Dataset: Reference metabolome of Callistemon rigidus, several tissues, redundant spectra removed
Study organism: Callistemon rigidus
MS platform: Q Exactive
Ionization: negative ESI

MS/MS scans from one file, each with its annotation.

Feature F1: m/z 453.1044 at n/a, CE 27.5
strong (>30%): 125.0246 [C6H5O3-] 169.0144 [C7H5O5-] 453.1041 [C20H21O12- precursor]
medium (5-30%): 107.0140 123.0089 124.0168 [C6H4O3-•] 139.0402 [C7H7O3-] 151.0039 313.0568 [C13H13O9-]
weak (<5%): 71.0141 [C3H3O2-] 95.0139 [C5H3O2-] 139.0040 140.0117 168.0061
Call: The ion is C20H21O12-. Class: Organooxygen compounds. Estimated probability 1.00.

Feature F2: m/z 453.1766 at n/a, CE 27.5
strong (>30%): 137.0246 [C7H5O3-] 165.0195 [C8H5O4-] 179.0351 [C9H7O4-] 180.0430 [C9H8O4-•] 195.0664 [C10H11O4-] 225.0771 [C11H13O5-] 405.1559 [C21H25O8- loss of CH4O2]
medium (5-30%): 59.0139 [C2H3O2-] 71.0140 [C3H3O2-] 89.0245 [C3H5O3-] 119.0352 [C4H7O4-] 125.0247 [C6H5O3-] 169.0138 [C7H5O5-] 194.0589 210.0533 [C10H10O5-•] 212.0689 227.0925 [C11H15O5-] 315.0875 345.1345 [C19H21O6-] 375.1092 [C19H19O8- loss of C3H10O2]
weak (<5%): 69.0792 101.0245 [C4H5O3-] 109.0296 [C6H5O2-] 123.0089 139.0404 [C7H7O3-] 151.0401 [C8H7O3-] 152.0479 164.0117 211.1702 [C13H23O2-] 300.9989 406.1582
Call: The ion is C22H29O10-. Estimated probability 0.99.

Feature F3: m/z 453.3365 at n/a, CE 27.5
strong (>30%): 453.3385 [C30H45O3- precursor]
medium (5-30%): 391.3013 [C28H39O- loss of C2H6O2] 407.3323 [C29H43O- loss of CH2O2]
weak (<5%): 71.0502 [C4H7O-] 97.0658 [C6H9O-] 375.2675 389.2856 [C28H37O- loss of C2H8O2] 392.3053 405.3167 [C29H41O- loss of CH4O2] 406.3216 408.3358 423.2893 437.3076 [C29H41O3- loss of CH4] 439.3202 451.3247
Call: The ion is C30H45O3-. Class: Prenol lipids. Estimated probability 1.00.

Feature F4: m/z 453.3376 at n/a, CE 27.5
strong (>30%): 207.1027 [C12H15O3-] 453.3375 [C30H45O3- precursor]
medium (5-30%): 221.1186 [C13H17O3-] 235.1338 [C14H19O3-]
weak (<5%): 191.1440 [C13H19O-] 192.0794 208.1061
Call: The ion is C30H45O3-. Estimated probability 0.98.

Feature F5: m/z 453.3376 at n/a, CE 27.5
strong (>30%): 207.1027 [C12H15O3-] 453.3375 [C30H45O3- precursor]
medium (5-30%): 235.1337 [C14H19O3-]
weak (<5%): 192.0791 208.1057
Call: The ion is C30H45O3-. Estimated probability 0.98.

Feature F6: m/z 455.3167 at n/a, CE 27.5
strong (>30%): 455.3164 [C29H43O4- precursor]
weak (<5%): 57.0345 [C3H5O-] 69.0346 [C4H5O-] 219.0659 [C12H11O4-] 395.2964 [C27H39O2- loss of C2H4O2] 411.3274 [C28H43O2- loss of CO2] 437.3035
Call: The ion is C29H43O4-. Estimated probability 1.00.

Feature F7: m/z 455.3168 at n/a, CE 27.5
strong (>30%): 455.3192 [C29H43O4- precursor]
medium (5-30%): 73.0296 [C3H5O2-] 423.2907 [C28H39O3- loss of CH4O] 437.3101
weak (<5%): 54.0199 59.0139 [C2H3O2-] 83.0507 [C5H7O-] 95.0510 [C6H7O-] 97.0663 [C6H9O-] 99.0095 [C4H3O3-] 111.0817 [C7H11O-] 309.1845 349.2546 [C25H33O-] 379.2655 [C26H35O2- loss of C3H8O2] 405.2798 [C28H37O2- loss of CH6O2] 407.3034 411.3307 419.2973 [C29H39O2- loss of 2 H2O] 425.2674 439.2889
Call: The ion is C29H43O4-. Estimated probability 0.97.

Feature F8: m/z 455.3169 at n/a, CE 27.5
strong (>30%): 411.3279 [C28H43O2- loss of CO2] 455.3177 [C29H43O4- precursor]
weak (<5%): 71.0502 [C4H7O-] 351.2692 [C25H35O-] 381.2802 [C26H37O2- loss of C3H6O2] 393.3180 [C28H41O- loss of CH2O3] 412.3301
Call: The ion is C29H43O4-. Estimated probability 0.93.

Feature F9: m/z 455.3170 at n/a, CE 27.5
strong (>30%): 455.3166 [C29H43O4- precursor]
medium (5-30%): 411.3286 [C28H43O2- loss of CO2]
weak (<5%): 57.0346 [C3H5O-] 97.0663 [C6H9O-] 125.0973 [C8H13O-] 134.0129 137.0986 141.0927 [C8H13O2-] 161.0610 [C10H9O2-] 175.0771 [C11H11O2-] 203.0713 [C12H11O3-] 221.0817 [C12H13O4-] 233.0462 365.2821 393.2780 395.2928 407.2949 [C28H39O2- loss of CH4O2] 409.3115 [C28H41O2- loss of CH2O2] 411.2875 412.3348 419.2951 [C29H39O2- loss of 2 H2O] 437.3046
Call: The ion is C29H43O4-. Estimated probability 1.00.

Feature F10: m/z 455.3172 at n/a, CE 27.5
strong (>30%): 393.3205 411.3273 [C28H43O2- loss of CO2]
medium (5-30%): 97.0657 [C6H9O-] 273.1867 [C18H25O2-] 289.2169 [C19H29O2-] 329.2467 343.2620 393.2726 395.2961 [C27H39O2- loss of C2H4O2] 409.3112 [C28H41O2- loss of CH2O2] 411.0815 412.3291 437.3076 [C29H41O3- loss of H2O] 453.3382
weak (<5%): 96.0253
Call: The ion is C29H43O4-. Estimated probability 0.98.

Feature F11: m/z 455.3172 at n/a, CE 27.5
strong (>30%): 393.3205 411.3273 [C28H43O2- loss of CO2]
medium (5-30%): 97.0657 [C6H9O-] 273.1867 [C18H25O2-] 289.2169 [C19H29O2-] 329.2467 343.2620 393.2726 395.2961 [C27H39O2- loss of C2H4O2] 409.3112 [C28H41O2- loss of CH2O2] 411.0815 412.3291 437.3076 [C29H41O3- loss of H2O] 453.3382
weak (<5%): 96.0253
Call: The ion is C29H43O4-. Estimated probability 0.98.

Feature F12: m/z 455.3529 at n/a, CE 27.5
strong (>30%): 455.3552 [C30H47O3- precursor]
medium (5-30%): 135.0454 [C8H7O2-] 221.1183 [C13H17O3-] 326.1558
weak (<5%): 63.9626 68.9984 [C3HO2-] 81.0347 [C5H5O-] 91.0557 [C7H7-] 95.0142 [C5H3O2-] 95.0503 [C6H7O-] 107.0505 [C7H7O-] 109.0300 [C6H5O2-] 119.0503 [C8H7O-] 121.0295 [C7H5O2-] 121.0661 [C8H9O-] 122.0375 133.0663 [C9H9O-] 137.0609 [C8H9O2-] 147.0454 [C9H7O2-] 163.0408 [C9H7O3-] 179.0187 180.0255 181.0878 [C10H13O3-] 182.0588 195.0671 212.0151 219.0666 235.1336 [C14H19O3-] 293.1609 294.1655 327.1586 339.2708 [C24H35O-] 411.3290
Call: The ion is C30H47O3-. Estimated probability 0.93.

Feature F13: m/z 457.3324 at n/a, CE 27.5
strong (>30%): 457.3329 [C29H45O4- precursor]
weak (<5%): 57.0345 [C3H5O-] 69.0346 [C4H5O-] 116.9289 367.3000 [C26H39O- loss of C3H6O3] 413.3434 [C28H45O2- loss of CO2]
Call: The ion is C29H45O4-. Class: Steroids and steroid derivatives. Estimated probability 1.00.

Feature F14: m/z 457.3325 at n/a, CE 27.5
strong (>30%): 457.3327 [C29H45O4- precursor]
weak (<5%): 57.0344 [C3H5O-] 69.0345 [C4H5O-] 413.3432 [C28H45O2- loss of CO2]
Call: The ion is C29H45O4-. Class: Steroids and steroid derivatives. Estimated probability 1.00.

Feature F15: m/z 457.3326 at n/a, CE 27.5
strong (>30%): 457.3330 [C29H45O4- precursor]
weak (<5%): 69.1028 125.0973 [C8H13O-] 145.0303 [C9H5O2-] 173.1184 [C9H17O3-] 315.2547 [C18H35O4-] 397.3108 [C27H41O2- loss of C2H4O2] 398.3162 411.3277 [C28H43O2- loss of CH2O2] 439.3205
Call: The ion is C29H45O4-. Estimated probability 0.99.

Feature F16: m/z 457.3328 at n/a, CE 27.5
strong (>30%): 109.0660 [C7H9O-] 397.3111 [C27H41O2- loss of C2H4O2] 413.3427 [C28H45O2- loss of CO2] 457.3317 [C29H45O4- precursor]
medium (5-30%): 69.0343 [C4H5O-] 117.0348 [C8H5O-] 119.0501 [C8H7O-] 145.0297 [C9H5O2-] 355.3006 [C25H39O-] 357.3164 [C25H41O-] 379.3002 [C27H39O- loss of C2H6O3] 398.3126 414.3464
weak (<5%): 121.0294 [C7H5O2-] 341.2852 [C24H37O-] 369.3162 [C26H41O- loss of C3H4O3] 385.3101 411.3269 [C28H43O2- loss of CH2O2]
Call: The ion is C29H45O4-. Class: Steroids and steroid derivatives. Estimated probability 1.00.

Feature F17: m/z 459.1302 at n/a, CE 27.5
strong (>30%): 205.0507 [C11H9O4-] 233.0456 [C12H9O5-] 339.0875 [C19H15O6-] 459.1308 [C23H23O10- precursor]
medium (5-30%): 190.0275 191.0352 [C10H7O4-] 203.0350 [C11H7O4-] 245.0455 [C13H9O5-] 263.0562 [C13H11O6-] 369.0981 [C20H17O7- loss of C3H6O3]
weak (<5%): 161.0607 [C10H9O2-] 234.0492 340.0907
Call: Ion C23H23O10-, likely [M-H]- of C23H24O10; structure open. Estimated probability 0.98.

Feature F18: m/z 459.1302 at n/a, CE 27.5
strong (>30%): 255.0663 [C15H11O4-] 283.0613 [C16H11O5-] 312.0641 [C17H12O6-•] 313.0716 [C17H13O6-] 459.1311 [C23H23O10- precursor]
medium (5-30%): 59.0138 [C2H3O2-] 71.0139 [C3H3O2-] 241.0504 [C14H9O4-] 256.0697 269.0456 [C15H9O5-] 284.0675 314.0752
Call: Ion C23H23O10-, likely [M-H]- of C23H24O10; structure open. Class: Flavonoids. Estimated probability 0.99.
Candidates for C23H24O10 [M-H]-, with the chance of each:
- Cc1c(O)c(C)c2oc(-c3ccc(O)cc3)c(OC3OC(C)C(O)C(O)C3O)c(=O)c2c1O 0.44
- not listed 0.56
